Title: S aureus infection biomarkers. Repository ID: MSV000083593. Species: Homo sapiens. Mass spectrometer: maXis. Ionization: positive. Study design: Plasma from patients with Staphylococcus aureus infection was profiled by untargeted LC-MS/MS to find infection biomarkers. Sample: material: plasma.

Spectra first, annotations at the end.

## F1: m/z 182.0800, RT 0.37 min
91.054(100) [C7H7+ benzyl/tropylium]
92.058(11)
95.050(44)
107.049(29) [C7H7O+ hydroxybenzyl]
118.063(7)
119.048(61) [C8H7O+]
120.051(8)
123.043(38) [C7H7O2+]
136.075(69) [C8H10NO+ tyrosine immonium]
147.042(8)
## F2: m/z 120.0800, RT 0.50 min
65.024(3)
77.038(8) [C6H5+]
91.053(47) [C7H7+]
102.044(11)
103.053(100) [C8H7+]
104.056(21)
118.063(20)
120.079(17)
## F3: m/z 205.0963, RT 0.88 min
115.054(25) [C9H7+]
117.058(17) [C8H7N+•]
118.064(100) [C8H8N+ (piece *c1c[nH]c2ccccc12)]
130.065(18) [C9H8N+ indolylmethyl (quinolinium)]
132.080(25) [C9H10N+ (piece *Cc1c[nH]c2ccccc12)]
142.064(24) [C10H8N+]
143.072(51) [C10H9N+•]
144.080(33) [C10H10N+]
146.059(57) [C9H8NO+]
170.059(17) [C11H8NO+]
## F4: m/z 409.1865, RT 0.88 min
118.064(2)
132.080(2)
144.080(7) [C10H10N+]
146.060(31) [C9H8NO+]
147.063(4)
159.091(5) [C10H11N2+]
170.057(3)
188.070(100) [C11H10NO2+]
189.073(11)
205.096(7) [C11H13N2O2+]
## F5: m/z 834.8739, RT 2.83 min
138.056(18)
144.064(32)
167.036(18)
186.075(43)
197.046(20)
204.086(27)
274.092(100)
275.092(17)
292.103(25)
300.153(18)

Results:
F1 (182.0800): [M+H]+, C9H11NO3, NC(Cc1ccc(O)cc1)C(=O)O, Tyrosine [level 2]. Class: Carboxylic acids and derivatives.
F2 (120.0800): Ion formula C8H10N+; adduct and structure open. (p = 1.00)
F3 (205.0963): [M+H]+ of Tryptophan (C11H12N2O2); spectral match. NC(Cc1c[nH]c2ccccc12)C(=O)O Regioisomers cannot be ruled out by MS2. Compound class: Organoheterocyclic compounds > Indoles and derivatives.
F4 (409.1865): Ion formula C22H25N4O4+; adduct and structure open. Likely class: Indoles and derivatives. (p = 0.99).
Structure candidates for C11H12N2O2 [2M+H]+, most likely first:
  Tryptophan, NC(Cc1c[nH]c2ccccc12)C(=O)O (30%)
  something else (70%)
F5 (834.8739): No annotation.
